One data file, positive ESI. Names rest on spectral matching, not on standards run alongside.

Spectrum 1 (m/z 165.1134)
mz 59.0609 rel 67 ann C2H7N2+ loss of C6H6N2
mz 66.0342 rel 18
mz 67.0294 rel 14
mz 81.0424 rel 21
mz 83.0605 rel 411 ann C4H7N2+ loss of C4H6N2
mz 84.0445 rel 12
mz 84.0637 rel 18
mz 107.0604 rel 44 ann C6H7N2+ loss of C2H6N2
mz 123.0790 rel 17
mz 123.0916 rel 50 ann C7H11N2+ loss of CH2N2
mz 124.0869 rel 999 ann C6H10N3+ loss of C2H3N
mz 125.0709 rel 100
mz 125.0820 rel 234 ann C5H9N4+ loss of C3H4
mz 147.0916 rel 52
mz 148.0869 rel 315 ann C8H10N3+ loss of NH3
mz 149.0706 rel 16
mz 149.0820 rel 42 ann C7H9N4+ loss of CH4
mz 149.0909 rel 19
mz 165.1136 rel 508 ann C8H13N4+ (precursor)
-> Composition C8H13N4+; not identified further. (p = 1.00). Eluted at 461 s.

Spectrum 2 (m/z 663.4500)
mz 57.0705 rel 243
mz 59.0493 rel 76
mz 298.2592 rel 68
mz 305.1099 rel 71
mz 327.0798 rel 226
mz 350.0251 rel 76
mz 383.1403 rel 349 ann C22H24O4P+
mz 439.2038 rel 560 ann C26H32O4P+
mz 440.2087 rel 84
mz 483.1911 rel 72
mz 495.2661 rel 999 ann C30H40O4P+ loss of C12H24
mz 496.2689 rel 235
mz 551.3312 rel 572 ann C34H48O4P+ loss of C8H16
mz 578.9550 rel 66
mz 598.0473 rel 65
mz 607.3884 rel 264 ann C38H56O4P+ loss of C4H8
mz 608.3962 rel 103 ann C38H57O4P+•
mz 643.2381 rel 86
-> Formula C42H63O4P, ion [M+H]+. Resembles Tris(2,4-di-tert-butylphenyl)phosphate (CC(C)(C)c1ccc(OP(=O)(Oc2ccc(C(C)(C)C)cc2C(C)(C)C)Oc2ccc(C(C)(C)C)cc2C(C)(C)C)c(C(C)(C)C)c1) but not peak for peak; possibly an isomer. Eluted at 448 s.

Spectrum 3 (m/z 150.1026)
mz 67.0301 rel 5
mz 68.0506 rel 38
mz 69.0451 rel 111 ann C3H5N2+ loss of C5H7N
mz 80.0502 rel 5
mz 80.9481 rel 24
mz 82.0654 rel 16 ann C5H8N+ loss of C3H4N2
mz 82.9451 rel 12
mz 83.0606 rel 78 ann C4H7N2+ loss of C4H5N
mz 91.0547 rel 6
mz 92.0493 rel 11
mz 93.0453 rel 5
mz 95.0605 rel 14 ann C5H7N2+ loss of C3H5N
mz 96.0685 rel 6
mz 97.0763 rel 6
mz 107.0604 rel 15 ann C6H7N2+ loss of C2H5N
mz 107.0731 rel 5
mz 108.0558 rel 22 ann C5H6N3+ loss of C3H6
mz 108.0808 rel 19 ann C7H10N+ loss of CH2N2
mz 109.0761 rel 302 ann C6H9N2+ loss of C2H3N
mz 110.0602 rel 97
mz 110.0715 rel 45 ann C5H8N3+ loss of C3H4
mz 110.0840 rel 212
mz 111.0556 rel 11
mz 111.0796 rel 8
mz 111.0874 rel 14
mz 122.0713 rel 8
mz 122.0965 rel 15
mz 123.0916 rel 52 ann C7H11N2+ loss of HCN
mz 124.0757 rel 6
mz 126.0662 rel 12
mz 132.0807 rel 12
mz 133.0760 rel 210 ann C8H9N2+ loss of NH3
mz 134.0710 rel 111 ann C7H8N3+ loss of CH4
mz 136.0990 rel 7
mz 150.1025 rel 999 ann C8H12N3+ (precursor)
-> Composition C8H12N3+; not identified further. (p = 1.00). Eluted at 460 s.

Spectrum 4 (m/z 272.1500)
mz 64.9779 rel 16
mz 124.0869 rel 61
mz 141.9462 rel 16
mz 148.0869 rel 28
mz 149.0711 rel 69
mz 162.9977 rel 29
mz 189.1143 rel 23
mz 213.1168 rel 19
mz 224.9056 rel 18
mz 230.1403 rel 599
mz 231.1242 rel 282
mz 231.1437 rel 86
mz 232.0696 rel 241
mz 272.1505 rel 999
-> Unassigned. Eluted at 434 s.

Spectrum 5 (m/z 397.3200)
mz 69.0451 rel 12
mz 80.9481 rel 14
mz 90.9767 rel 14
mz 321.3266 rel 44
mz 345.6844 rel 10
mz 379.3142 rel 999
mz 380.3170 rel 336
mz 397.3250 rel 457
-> Unknown. Eluted at 464 s.

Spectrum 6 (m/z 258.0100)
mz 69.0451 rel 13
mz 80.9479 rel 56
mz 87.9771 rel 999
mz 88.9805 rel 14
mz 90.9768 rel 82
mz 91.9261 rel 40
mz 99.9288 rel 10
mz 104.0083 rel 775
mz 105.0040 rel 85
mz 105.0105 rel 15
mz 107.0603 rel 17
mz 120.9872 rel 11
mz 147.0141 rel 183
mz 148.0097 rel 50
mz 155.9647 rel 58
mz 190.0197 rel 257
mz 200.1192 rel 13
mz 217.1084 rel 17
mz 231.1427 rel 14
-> Not annotated. Eluted at 445 s.

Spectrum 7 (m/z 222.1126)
mz 57.0704 rel 11
mz 58.0656 rel 560 ann C3H8N+ loss of C9H8O3
mz 59.0691 rel 17
mz 59.0734 rel 65
mz 67.0505 rel 11
mz 70.9781 rel 11
mz 83.0858 rel 12
mz 86.1221 rel 12
mz 90.9767 rel 363
mz 91.0542 rel 153 ann C7H7+ loss of C5H9NO3
mz 118.0409 rel 20
mz 119.0492 rel 585 ann C8H7O+ loss of C4H9NO2
mz 120.0527 rel 57
mz 135.0440 rel 136 ann C8H7O2+ loss of C4H9NO
mz 149.0237 rel 23
mz 161.0960 rel 14
mz 163.0388 rel 156 ann C9H7O3+ loss of C3H9N
mz 175.9626 rel 13
mz 176.9819 rel 12
mz 178.1227 rel 526 ann C11H16NO+ loss of CO2
mz 179.1261 rel 75
mz 199.9975 rel 18
mz 222.1127 rel 999 ann C12H16NO3+ (precursor)
-> Composition C12H16NO3+; not identified further. (p = 1.00). Eluted at 501 s.
Chance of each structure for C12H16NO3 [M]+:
  C[N+](C)(C)CC(=O)c1ccc(C(=O)O)cc1 (in silico): 0.09
  C[N+](C)(C)C(C(=O)O)C(=O)c1ccccc1 (in silico): 0.07
  none of these: 0.84

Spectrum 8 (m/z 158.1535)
mz 57.0704 rel 83 ann C4H9+ loss of C5H11NO
mz 60.0449 rel 17 ann C2H6NO+ loss of C7H14
mz 70.0655 rel 17 ann C4H8N+ loss of C5H12O
mz 72.0448 rel 11
mz 73.9538 rel 18
mz 74.9378 rel 16
mz 75.9491 rel 21
mz 91.9641 rel 19
mz 94.9446 rel 10
mz 98.0599 rel 41
mz 99.0805 rel 68 ann C6H11O+ loss of C3H9N
mz 99.0916 rel 16
mz 100.0389 rel 13
mz 100.0759 rel 127 ann C5H10NO+ loss of C4H10
mz 100.1119 rel 12
mz 102.0913 rel 357 ann C5H12NO+ loss of C4H8
mz 115.9641 rel 150
mz 116.0455 rel 41
mz 116.1074 rel 14
mz 116.9720 rel 21
mz 117.1026 rel 17
mz 117.9595 rel 57
mz 121.9655 rel 11
mz 128.1090 rel 10
mz 132.9901 rel 47
mz 133.9747 rel 61
mz 134.9863 rel 26
mz 135.9706 rel 22
mz 135.9816 rel 19
mz 142.0866 rel 13
mz 145.1920 rel 10
mz 152.0256 rel 11
mz 158.1541 rel 999 ann C9H20NO+ (precursor)
-> Likely formula C9H19NO ([M+H]+, ion C9H20NO+). (p = 0.93). Eluted at 412 s.

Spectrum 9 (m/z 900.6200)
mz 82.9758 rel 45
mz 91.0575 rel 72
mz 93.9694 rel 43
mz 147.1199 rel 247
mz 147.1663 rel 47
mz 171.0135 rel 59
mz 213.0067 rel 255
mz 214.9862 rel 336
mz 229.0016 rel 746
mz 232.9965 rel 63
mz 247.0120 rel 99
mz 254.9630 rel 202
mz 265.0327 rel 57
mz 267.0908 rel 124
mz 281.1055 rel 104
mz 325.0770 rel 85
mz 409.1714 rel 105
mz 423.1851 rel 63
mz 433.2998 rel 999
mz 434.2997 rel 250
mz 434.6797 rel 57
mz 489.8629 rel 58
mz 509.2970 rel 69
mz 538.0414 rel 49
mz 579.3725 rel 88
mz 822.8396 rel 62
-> No annotation. Eluted at 443 s.

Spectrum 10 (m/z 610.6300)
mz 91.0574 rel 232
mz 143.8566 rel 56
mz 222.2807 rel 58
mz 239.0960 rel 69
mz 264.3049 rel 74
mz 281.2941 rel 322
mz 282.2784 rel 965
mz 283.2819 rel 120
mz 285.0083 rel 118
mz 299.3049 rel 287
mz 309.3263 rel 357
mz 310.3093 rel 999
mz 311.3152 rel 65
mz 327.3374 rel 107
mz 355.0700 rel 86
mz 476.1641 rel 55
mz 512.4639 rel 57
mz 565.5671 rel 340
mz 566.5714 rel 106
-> No confident match or formula. Eluted at 437 s.

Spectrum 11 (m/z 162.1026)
mz 62.9822 rel 5
mz 73.0286 rel 7
mz 81.0450 rel 10
mz 90.9768 rel 103
mz 94.0652 rel 7
mz 95.0100 rel 7
mz 95.0604 rel 23 ann C5H7N2+ loss of C4H5N
mz 105.0447 rel 6
mz 110.0051 rel 13
mz 119.0605 rel 8
mz 120.0555 rel 11
mz 120.0806 rel 9
mz 121.0160 rel 29
mz 121.0759 rel 79 ann C7H9N2+ loss of C2H3N
mz 122.0713 rel 311 ann C6H8N3+ loss of C3H4
mz 122.0838 rel 47 ann C7H10N2+•
mz 123.0792 rel 59 ann C6H9N3+•
mz 132.9907 rel 10
mz 134.0708 rel 8
mz 135.0918 rel 42 ann C8H11N2+ loss of HCN
mz 136.0868 rel 45 ann C7H10N3+ loss of C2H2
mz 139.0264 rel 30
mz 140.0819 rel 145
mz 144.0559 rel 6
mz 144.0804 rel 7
mz 145.0758 rel 9
mz 146.0710 rel 24 ann C8H8N3+ loss of CH4
mz 147.0796 rel 9
mz 148.0737 rel 6
mz 162.1026 rel 999 ann C9H12N3+ (precursor)
-> Likely formula C9H11N3 ([M+H]+, ion C9H12N3+). (p = 0.91). Eluted at 444 s.

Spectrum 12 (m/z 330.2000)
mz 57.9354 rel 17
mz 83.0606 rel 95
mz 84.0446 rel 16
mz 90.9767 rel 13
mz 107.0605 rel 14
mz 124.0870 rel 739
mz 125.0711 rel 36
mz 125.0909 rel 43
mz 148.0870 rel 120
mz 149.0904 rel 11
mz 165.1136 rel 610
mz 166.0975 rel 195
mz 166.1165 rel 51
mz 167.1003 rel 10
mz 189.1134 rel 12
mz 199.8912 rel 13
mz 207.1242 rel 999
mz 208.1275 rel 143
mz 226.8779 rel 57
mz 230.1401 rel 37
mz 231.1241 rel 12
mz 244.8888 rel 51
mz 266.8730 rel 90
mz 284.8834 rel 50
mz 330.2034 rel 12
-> Unassigned. Eluted at 462 s.

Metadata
Species: Mus musculus
Instrument: Q Exactive
Preparation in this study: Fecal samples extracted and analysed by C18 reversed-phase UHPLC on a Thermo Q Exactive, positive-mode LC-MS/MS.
This injection: medium: regular chow diet; material: feces; method: C18 RP UHPLC, Q Exactive, positive mode; latitude and longitude as deposited: 42.06 N, 87.67 W; treatment: sleep disruption; time: before sleep disruption; strain: C57BL/6N
Study: ONR MouseStudy
MassIVE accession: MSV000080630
